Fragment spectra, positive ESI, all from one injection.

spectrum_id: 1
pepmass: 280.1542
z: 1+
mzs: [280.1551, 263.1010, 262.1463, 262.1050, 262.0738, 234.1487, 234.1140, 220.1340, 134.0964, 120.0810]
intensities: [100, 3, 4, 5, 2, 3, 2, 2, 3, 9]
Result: Ion formula C15H22NO4+; adduct and structure open. Elutes at 107 s.
Peak assignments: 280.1551 precursor | 234.1487 C14H20NO2+ (loss of CH2O2) | 234.1140 C13H16NO3+ (loss of C2H6O) | 220.1340 C13H18NO2+ (loss of C2H4O2) | 134.0964 C9H12N+ | 120.0810 C8H10N+

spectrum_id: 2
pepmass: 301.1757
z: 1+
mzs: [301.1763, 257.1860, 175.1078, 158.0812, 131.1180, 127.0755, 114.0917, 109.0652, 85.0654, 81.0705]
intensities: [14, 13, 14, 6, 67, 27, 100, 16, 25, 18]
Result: Tentative composition C14H25N2O5+. Elutes at 132 s.
Peak assignments: 301.1763 precursor | 257.1860 C13H25N2O3+ (loss of CO2) | 175.1078 C7H15N2O3+ | 158.0812 C7H12NO3+ | 131.1180 C6H15N2O+ | 127.0755 C7H11O2+ | 114.0917 C6H12NO+ | 109.0652 C7H9O+ | 85.0654 C5H9O+ | 81.0705 C6H9+

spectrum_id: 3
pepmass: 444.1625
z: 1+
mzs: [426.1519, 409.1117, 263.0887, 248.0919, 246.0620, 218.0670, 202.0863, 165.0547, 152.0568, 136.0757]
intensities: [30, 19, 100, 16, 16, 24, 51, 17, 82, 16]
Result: C19H22N7O6+; most likely C19H21N7O6 as [M+H]+. No structure assigned. Likely class: Carboxylic acids and derivatives. Elutes at 147 s.
Peak assignments: 263.0887 C10H11N6O3+ | 248.0919 C13H14NO4+ | 202.0863 C12H12NO2+ | 165.0547 C9H9O3+ | 136.0757 C8H10NO+

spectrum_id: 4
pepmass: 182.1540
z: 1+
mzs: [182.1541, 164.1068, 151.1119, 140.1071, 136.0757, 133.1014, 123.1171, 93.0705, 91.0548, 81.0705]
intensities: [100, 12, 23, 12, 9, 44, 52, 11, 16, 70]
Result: Ion formula C11H20NO+; adduct and structure open. Possibly formed in the source. Elutes at 155 s.
Peak assignments: 182.1541 precursor | 151.1119 C10H15O+ (loss of CH5N) | 140.1071 C8H14NO+ (loss of C3H6) | 123.1171 C9H15+ (loss of C2H5NO) | 93.0705 C7H9+ (loss of C4H11NO) | 91.0548 C7H7+ (loss of C4H13NO) | 81.0705 C6H9+

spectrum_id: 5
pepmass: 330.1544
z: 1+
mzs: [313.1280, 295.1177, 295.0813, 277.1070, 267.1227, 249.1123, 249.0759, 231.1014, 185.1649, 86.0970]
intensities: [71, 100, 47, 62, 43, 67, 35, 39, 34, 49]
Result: Ion formula C15H24NO7+; adduct and structure open. Elutes at 207 s.
Peak assignments: 295.1177 C15H19O6+ (loss of H2O + NH3) | 277.1070 C15H17O5+ (loss of 2 H2O + NH3) | 267.1227 C14H19O5+ (loss of CH5NO2) | 249.1123 C14H17O4+ (loss of CH7NO3) | 249.0759 C13H13O5+ (loss of C2H11NO2) | 231.1014 C14H15O3+ (loss of CH9NO4)

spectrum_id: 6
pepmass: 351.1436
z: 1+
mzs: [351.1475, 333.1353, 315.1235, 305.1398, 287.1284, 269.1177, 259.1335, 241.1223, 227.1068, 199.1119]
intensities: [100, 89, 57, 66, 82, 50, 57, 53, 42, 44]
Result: Unassigned. Elutes at 285 s.

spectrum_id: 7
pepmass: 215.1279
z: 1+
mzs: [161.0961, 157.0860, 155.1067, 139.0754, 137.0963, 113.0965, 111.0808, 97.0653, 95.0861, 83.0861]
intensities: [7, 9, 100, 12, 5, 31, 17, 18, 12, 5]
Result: Ion formula C11H19O4+; adduct and structure open. Elutes at 294 s.
Peak assignments: 161.0961 C11H13O+ (loss of 3 H2O) | 157.0860 C8H13O3+ (loss of C3H6O) | 155.1067 C9H15O2+ (loss of C2H4O2) | 139.0754 C8H11O2+ (loss of C3H8O2) | 137.0963 C9H13O+ (loss of C2H6O3) | 113.0965 C7H13O+ | 111.0808 C7H11O+ | 97.0653 C6H9O+ | 95.0861 C7H11+ | 83.0861 C6H11+

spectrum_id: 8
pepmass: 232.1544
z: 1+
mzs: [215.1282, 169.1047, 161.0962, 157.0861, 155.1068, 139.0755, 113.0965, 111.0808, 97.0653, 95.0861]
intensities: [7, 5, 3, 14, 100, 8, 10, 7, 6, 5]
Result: Ion formula C11H22NO4+; adduct and structure open. Elutes at 294 s.
Peak assignments: 215.1282 C11H19O4+ (loss of NH3) | 157.0861 C8H13O3+ (loss of C3H9NO) | 155.1068 C9H15O2+ (loss of C2H7NO2) | 139.0755 C8H11O2+ (loss of C3H11NO2) | 113.0965 C7H13O+ | 111.0808 C7H11O+ | 97.0653 C6H9O+ | 95.0861 C7H11+

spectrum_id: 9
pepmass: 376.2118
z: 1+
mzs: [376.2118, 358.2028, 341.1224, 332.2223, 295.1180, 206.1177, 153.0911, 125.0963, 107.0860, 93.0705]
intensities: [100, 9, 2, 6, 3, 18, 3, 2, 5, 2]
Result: Ion formula C21H30NO5+; adduct and structure open. Elutes at 300 s.
Peak assignments: 376.2118 precursor | 358.2028 C21H28NO4+ (loss of H2O) | 332.2223 C20H30NO3+ (loss of CO2) | 206.1177 C12H16NO2+ | 153.0911 C9H13O2+ | 125.0963 C8H13O+ | 107.0860 C8H11+ | 93.0705 C7H9+

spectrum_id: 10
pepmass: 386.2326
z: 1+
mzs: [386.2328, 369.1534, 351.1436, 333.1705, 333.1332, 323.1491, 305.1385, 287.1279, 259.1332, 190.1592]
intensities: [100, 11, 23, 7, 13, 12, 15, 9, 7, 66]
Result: Unassigned. Elutes at 347 s.

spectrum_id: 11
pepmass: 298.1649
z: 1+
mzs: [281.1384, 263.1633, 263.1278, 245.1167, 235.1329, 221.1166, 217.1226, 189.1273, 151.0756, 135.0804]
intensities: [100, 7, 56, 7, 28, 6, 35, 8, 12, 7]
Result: C15H24NO5+; most likely C15H20O5 as [M+NH4]+. No structure assigned. Elutes at 379 s.
Peak assignments: 281.1384 C15H21O5+ (loss of NH3) | 263.1278 C15H19O4+ (loss of H2O + NH3) | 235.1329 C14H19O3+ (loss of CH5NO2) | 217.1226 C14H17O2+ (loss of CH7NO3) | 189.1273 C13H17O+ | 151.0756 C9H11O2+ | 135.0804 C9H11O+

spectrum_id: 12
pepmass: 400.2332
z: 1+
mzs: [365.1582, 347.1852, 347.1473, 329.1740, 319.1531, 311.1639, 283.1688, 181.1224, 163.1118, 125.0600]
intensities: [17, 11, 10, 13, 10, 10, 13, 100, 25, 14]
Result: C20H34NO7+; most likely C20H30O7 as [M+NH4]+. No structure assigned. Elutes at 388 s.
Peak assignments: 181.1224 C11H17O2+ | 163.1118 C11H15O+ | 125.0600 C7H9O2+

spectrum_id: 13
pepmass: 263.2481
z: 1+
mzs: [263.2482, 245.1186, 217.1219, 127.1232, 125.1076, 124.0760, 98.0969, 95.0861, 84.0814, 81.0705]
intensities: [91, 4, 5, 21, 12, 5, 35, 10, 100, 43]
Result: Ion formula C17H31N2+; adduct and structure open. Elutes at 392 s.
Peak assignments: 263.2482 precursor | 127.1232 C7H15N2+ | 125.1076 C7H13N2+ | 98.0969 C6H12N+ | 95.0861 C7H11+ | 84.0814 C5H10N+ | 81.0705 C6H9+

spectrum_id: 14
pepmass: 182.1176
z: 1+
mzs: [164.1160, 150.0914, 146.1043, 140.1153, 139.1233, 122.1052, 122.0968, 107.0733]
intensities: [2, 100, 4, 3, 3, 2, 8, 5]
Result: C10H16NO2+; most likely C10H15NO2 as [M+H]+. No structure assigned. Likely class: Pyridines and derivatives. Elutes at 420 s.
Peak assignments: 150.0914 C9H12NO+ (loss of CH4O) | 122.0968 C8H12N+ (loss of C2H4O2)

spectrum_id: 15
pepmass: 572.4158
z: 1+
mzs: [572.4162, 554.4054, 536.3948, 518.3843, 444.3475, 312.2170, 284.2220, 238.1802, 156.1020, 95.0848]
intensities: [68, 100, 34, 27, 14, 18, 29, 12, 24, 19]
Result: C31H58NO8+; most likely C31H57NO8 as [M+H]+. No structure assigned. Elutes at 426 s.
Peak assignments: 572.4162 precursor | 554.4054 C31H56NO7+ (loss of H2O) | 536.3948 C31H54NO6+ (loss of 2 H2O) | 518.3843 C31H52NO5+ (loss of 3 H2O) | 444.3475 C28H46NO3+ | 238.1802 C14H24NO2+ | 156.1020 C8H14NO2+

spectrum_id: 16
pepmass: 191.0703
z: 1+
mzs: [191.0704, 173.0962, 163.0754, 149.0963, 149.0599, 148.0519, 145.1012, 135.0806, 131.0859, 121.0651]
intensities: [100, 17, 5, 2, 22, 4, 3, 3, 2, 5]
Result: Ion formula C11H11O3+; adduct and structure open. Elutes at 441 s.
Peak assignments: 191.0704 precursor | 163.0754 C10H11O2+ (loss of CO) | 149.0599 C9H9O2+ (loss of C2H2O) | 148.0519 C9H8O2+• | 135.0806 C9H11O+ (loss of C2O2) | 121.0651 C8H9O+ (loss of C3H2O2)

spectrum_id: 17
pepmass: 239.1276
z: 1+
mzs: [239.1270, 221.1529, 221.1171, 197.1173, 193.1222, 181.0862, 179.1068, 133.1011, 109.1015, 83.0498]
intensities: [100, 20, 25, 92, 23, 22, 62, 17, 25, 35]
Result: Unassigned. Elutes at 455 s.

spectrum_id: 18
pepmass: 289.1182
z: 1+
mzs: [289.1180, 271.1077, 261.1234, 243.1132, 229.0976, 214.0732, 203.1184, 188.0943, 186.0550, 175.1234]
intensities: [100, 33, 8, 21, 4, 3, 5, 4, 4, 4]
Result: C15H17N2O4+; most likely C15H16N2O4 as [M+H]+. No structure assigned. Elutes at 456 s.
Peak assignments: 289.1180 precursor | 271.1077 C15H15N2O3+ (loss of H2O) | 261.1234 C14H17N2O3+ (loss of CO) | 243.1132 C14H15N2O2+ (loss of CH2O2) | 229.0976 C13H13N2O2+ (loss of C2H4O2) | 203.1184 C12H15N2O+ (loss of C3H2O3) | 188.0943 C11H12N2O+• | 186.0550 C11H8NO2+ | 175.1234 C11H15N2+

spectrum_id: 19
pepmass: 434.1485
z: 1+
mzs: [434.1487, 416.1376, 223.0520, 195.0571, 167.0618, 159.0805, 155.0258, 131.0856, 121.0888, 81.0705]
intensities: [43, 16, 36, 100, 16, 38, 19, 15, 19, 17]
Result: Precursor ion composition C17H18F2N9O3+; no structure assigned. Elutes at 459 s.
Peak assignments: 434.1487 precursor | 223.0520 C10H8FN2O3+ | 195.0571 C9H8FN2O2+ | 131.0856 C10H11+ | 81.0705 C6H9+

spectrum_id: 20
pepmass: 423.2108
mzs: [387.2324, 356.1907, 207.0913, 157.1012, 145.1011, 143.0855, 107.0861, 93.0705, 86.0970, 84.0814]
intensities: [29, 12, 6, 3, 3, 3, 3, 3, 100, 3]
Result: Unknown. Elutes at 464 s.

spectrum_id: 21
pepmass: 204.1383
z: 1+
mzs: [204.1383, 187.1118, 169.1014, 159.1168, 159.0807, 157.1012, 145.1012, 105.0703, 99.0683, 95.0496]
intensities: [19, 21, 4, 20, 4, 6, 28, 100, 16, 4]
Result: Ion formula C13H18NO+; adduct and structure open. Elutes at 481 s.
Peak assignments: 204.1383 precursor | 187.1118 C13H15O+ (loss of NH3) | 169.1014 C13H13+ (loss of H2O + NH3) | 159.1168 C12H15+ (loss of CH3NO) | 159.0807 C11H11O+ (loss of C2H7N) | 157.1012 C12H13+ (loss of CH5NO) | 105.0703 C8H9+ (loss of C5H9NO) | 95.0496 C6H7O+

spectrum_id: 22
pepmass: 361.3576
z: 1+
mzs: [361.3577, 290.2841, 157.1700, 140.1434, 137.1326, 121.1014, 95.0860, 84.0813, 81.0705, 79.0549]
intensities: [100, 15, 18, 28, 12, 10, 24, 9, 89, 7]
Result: Ion formula C24H45N2+; adduct and structure open. Elutes at 486 s.
Peak assignments: 361.3577 precursor | 157.1700 C9H21N2+ | 140.1434 C9H18N+ | 137.1326 C10H17+ | 121.1014 C9H13+ | 95.0860 C7H11+ | 84.0813 C5H10N+ | 81.0705 C6H9+ | 79.0549 C6H7+

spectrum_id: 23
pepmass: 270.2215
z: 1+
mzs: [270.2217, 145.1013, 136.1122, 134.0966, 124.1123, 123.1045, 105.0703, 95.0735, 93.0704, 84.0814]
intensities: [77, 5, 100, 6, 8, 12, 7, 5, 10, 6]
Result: Ion formula C19H28N+; adduct and structure open. Elutes at 501 s.
Peak assignments: 270.2217 precursor | 136.1122 C9H14N+ | 134.0966 C9H12N+ | 124.1123 C8H14N+ | 105.0703 C8H9+ | 93.0704 C7H9+ | 84.0814 C5H10N+

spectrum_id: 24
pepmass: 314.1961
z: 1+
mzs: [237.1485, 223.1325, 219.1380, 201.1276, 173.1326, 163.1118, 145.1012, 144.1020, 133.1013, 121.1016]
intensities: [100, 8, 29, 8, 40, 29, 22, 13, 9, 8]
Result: C16H28NO5+; most likely C16H24O5 as [M+NH4]+. No structure assigned. Elutes at 501 s.
Peak assignments: 237.1485 C14H21O3+ (loss of C2H7NO2) | 219.1380 C14H19O2+ (loss of C2H9NO3) | 201.1276 C14H17O+ | 173.1326 C13H17+ | 163.1118 C11H15O+ | 121.1016 C9H13+

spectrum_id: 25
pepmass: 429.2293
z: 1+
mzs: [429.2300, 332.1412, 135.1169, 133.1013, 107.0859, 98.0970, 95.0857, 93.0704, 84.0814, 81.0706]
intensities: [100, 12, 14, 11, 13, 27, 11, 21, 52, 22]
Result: Formula only (level 4): C23H29FN4O3, [M+H]+. Elutes at 501 s.
Peak assignments: 429.2300 precursor | 332.1412 C17H19FN3O3+ (loss of C6H11N) | 135.1169 C10H15+ | 107.0859 C8H11+ | 98.0970 C6H12N+ | 95.0857 C7H11+ | 84.0814 C5H10N+ | 81.0706 C6H9+

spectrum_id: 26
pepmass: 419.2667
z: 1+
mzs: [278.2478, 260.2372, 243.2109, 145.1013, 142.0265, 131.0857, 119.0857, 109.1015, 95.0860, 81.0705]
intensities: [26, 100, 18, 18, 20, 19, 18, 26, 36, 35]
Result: C20H40N2O5P+; most likely C20H39N2O5P as [M+H]+. No structure assigned. Elutes at 503 s.
Peak assignments: 278.2478 C18H32NO+ | 260.2372 C18H30N+ | 243.2109 C18H27+ | 142.0265 C2H9NO4P+ | 131.0857 C10H11+ | 119.0857 C9H11+ | 109.1015 C8H13+ | 95.0860 C7H11+ | 81.0705 C6H9+
Ranked candidates for C20H39N2O5P [M+H]+: CCCCCCCC=CC=CCCC=CC(O)C(N)COP(=O)(O)OCCN (in silico) (0.18) | none of these (0.82)

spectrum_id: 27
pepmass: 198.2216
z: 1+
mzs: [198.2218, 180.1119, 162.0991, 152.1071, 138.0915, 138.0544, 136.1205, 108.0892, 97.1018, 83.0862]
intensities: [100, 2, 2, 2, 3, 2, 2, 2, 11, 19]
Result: Ion formula C13H28N+; adduct and structure open. Elutes at 513 s.
Peak assignments: 198.2218 precursor | 97.1018 C7H13+ | 83.0862 C6H11+

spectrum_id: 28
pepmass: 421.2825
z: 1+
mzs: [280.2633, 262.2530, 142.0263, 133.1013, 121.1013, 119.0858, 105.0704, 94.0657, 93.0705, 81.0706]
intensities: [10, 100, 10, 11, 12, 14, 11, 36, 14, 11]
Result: C20H42N2O5P+; most likely C20H41N2O5P as [M+H]+. No structure assigned. Elutes at 522 s.
Peak assignments: 262.2530 C18H32N+ | 142.0263 C2H9NO4P+ | 121.1013 C9H13+ | 119.0858 C9H11+ | 105.0704 C8H9+ | 94.0657 C6H8N+ | 93.0705 C7H9+ | 81.0706 C6H9+
Ranked candidates for C20H41N2O5P [M+H]+: CCCCCCCCCC=CCCC=CC(O)C(N)COP(=O)(O)OCCN (in silico) (0.16) | none of these (0.84)

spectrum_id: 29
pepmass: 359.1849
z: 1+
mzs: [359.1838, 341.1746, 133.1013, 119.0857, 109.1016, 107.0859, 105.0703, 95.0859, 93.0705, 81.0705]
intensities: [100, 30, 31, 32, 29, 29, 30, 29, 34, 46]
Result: No annotation. Elutes at 524 s.

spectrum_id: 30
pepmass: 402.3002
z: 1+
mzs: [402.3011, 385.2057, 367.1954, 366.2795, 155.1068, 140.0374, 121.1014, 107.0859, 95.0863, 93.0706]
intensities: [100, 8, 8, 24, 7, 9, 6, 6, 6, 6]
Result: Ion formula C25H40NO3+; adduct and structure open. Elutes at 536 s.
Peak assignments: 402.3011 precursor | 366.2795 C25H36NO+ (loss of 2 H2O) | 155.1068 C9H15O2+ | 121.1014 C9H13+ | 107.0859 C8H11+ | 95.0863 C7H11+ | 93.0706 C7H9+

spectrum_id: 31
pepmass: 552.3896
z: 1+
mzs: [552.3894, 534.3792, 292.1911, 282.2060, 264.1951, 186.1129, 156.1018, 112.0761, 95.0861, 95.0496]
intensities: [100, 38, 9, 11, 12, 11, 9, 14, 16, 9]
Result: Ion formula C31H54NO7+; adduct and structure open. Elutes at 541 s.
Peak assignments: 552.3894 precursor | 534.3792 C31H52NO6+ (loss of H2O) | 292.1911 C17H26NO3+ | 186.1129 C9H16NO3+ | 156.1018 C8H14NO2+ | 112.0761 C6H10NO+ | 95.0861 C7H11+ | 95.0496 C6H7O+

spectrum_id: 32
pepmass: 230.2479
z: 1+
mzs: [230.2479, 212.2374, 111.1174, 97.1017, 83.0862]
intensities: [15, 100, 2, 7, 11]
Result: C14H32NO+; most likely C14H31NO as [M+H]+. No structure assigned. Elutes at 545 s.
Peak assignments: 230.2479 precursor | 212.2374 C14H30N+ (loss of H2O) | 97.1017 C7H13+ | 83.0862 C6H11+

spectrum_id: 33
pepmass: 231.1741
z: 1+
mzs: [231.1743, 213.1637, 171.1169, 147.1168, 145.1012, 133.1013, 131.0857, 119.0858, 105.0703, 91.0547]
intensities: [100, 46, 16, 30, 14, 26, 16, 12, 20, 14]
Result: Ion formula C16H23O+; adduct and structure open. Elutes at 559 s.
Peak assignments: 231.1743 precursor | 213.1637 C16H21+ (loss of H2O) | 171.1169 C13H15+ (loss of C3H8O) | 147.1168 C11H15+ (loss of C5H8O) | 131.0857 C10H11+ | 119.0858 C9H11+ | 105.0703 C8H9+ | 91.0547 C7H7+

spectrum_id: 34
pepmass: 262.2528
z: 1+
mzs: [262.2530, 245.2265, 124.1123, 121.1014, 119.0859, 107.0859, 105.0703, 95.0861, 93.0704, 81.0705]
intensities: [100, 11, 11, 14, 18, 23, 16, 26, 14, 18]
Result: Ion formula C18H32N+; adduct and structure open. Elutes at 561 s.
Peak assignments: 262.2530 precursor | 245.2265 C18H29+ (loss of NH3) | 124.1123 C8H14N+ | 121.1014 C9H13+ | 119.0859 C9H11+ | 107.0859 C8H11+ | 105.0703 C8H9+ | 95.0861 C7H11+ | 93.0704 C7H9+ | 81.0705 C6H9+

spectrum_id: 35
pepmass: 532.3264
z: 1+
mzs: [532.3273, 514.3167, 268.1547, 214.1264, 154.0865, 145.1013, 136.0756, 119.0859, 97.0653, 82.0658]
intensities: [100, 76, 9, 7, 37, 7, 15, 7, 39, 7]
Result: C30H46NO7+; most likely C30H45NO7 as [M+H]+. No structure assigned. Elutes at 566 s.
Peak assignments: 532.3273 precursor | 514.3167 C30H44NO6+ (loss of H2O) | 268.1547 C14H22NO4+ | 154.0865 C8H12NO2+ | 136.0756 C8H10NO+ | 119.0859 C9H11+ | 97.0653 C6H9O+ | 82.0658 C5H8N+

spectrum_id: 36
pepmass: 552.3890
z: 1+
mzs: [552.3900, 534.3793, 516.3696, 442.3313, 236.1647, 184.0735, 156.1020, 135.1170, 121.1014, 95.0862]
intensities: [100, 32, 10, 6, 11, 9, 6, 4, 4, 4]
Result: Ion formula C31H54NO7+; adduct and structure open. Elutes at 586 s.
Peak assignments: 552.3900 precursor | 534.3793 C31H52NO6+ (loss of H2O) | 516.3696 C31H50NO5+ (loss of 2 H2O) | 236.1647 C14H22NO2+ | 184.0735 C9H12O4+• | 156.1020 C8H14NO2+ | 135.1170 C10H15+ | 121.1014 C9H13+ | 95.0862 C7H11+

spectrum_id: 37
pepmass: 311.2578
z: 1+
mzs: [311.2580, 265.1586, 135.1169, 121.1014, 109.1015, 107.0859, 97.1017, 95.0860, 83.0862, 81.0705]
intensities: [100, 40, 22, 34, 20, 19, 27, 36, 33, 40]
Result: Ion formula C19H35O3+; adduct and structure open. Elutes at 612 s.
Peak assignments: 311.2580 precursor | 135.1169 C10H15+ | 121.1014 C9H13+ | 109.1015 C8H13+ | 107.0859 C8H11+ | 97.1017 C7H13+ | 95.0860 C7H11+ | 83.0862 C6H11+ | 81.0705 C6H9+

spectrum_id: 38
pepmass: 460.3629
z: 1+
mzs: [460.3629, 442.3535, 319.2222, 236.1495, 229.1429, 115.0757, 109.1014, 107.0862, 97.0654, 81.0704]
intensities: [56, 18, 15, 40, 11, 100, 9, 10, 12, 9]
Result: [M+H]+ of LDGTS 15:0, C25H49NO6 (rule-based lipid annotation). Elutes at 614 s.
Peak assignments: 460.3629 precursor | 442.3535 C25H48NO5+ (loss of H2O) | 236.1495 C10H22NO5+ | 115.0757 C6H11O2+ | 109.1014 C8H13+ | 107.0862 C8H11+ | 97.0654 C6H9O+ | 81.0704 C6H9+

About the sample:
Source given for the study: environmental samples
Acquired on: Q Exactive
Preparation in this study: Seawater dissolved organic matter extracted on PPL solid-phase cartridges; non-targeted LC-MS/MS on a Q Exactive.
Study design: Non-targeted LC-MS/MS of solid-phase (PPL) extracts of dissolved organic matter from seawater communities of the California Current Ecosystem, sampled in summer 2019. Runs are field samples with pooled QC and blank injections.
Sample: extract: PPL solid-phase extraction; material: seawater dissolved organic matter, PPL extract; setting: California Current Ecosystem, summer 2019
Title: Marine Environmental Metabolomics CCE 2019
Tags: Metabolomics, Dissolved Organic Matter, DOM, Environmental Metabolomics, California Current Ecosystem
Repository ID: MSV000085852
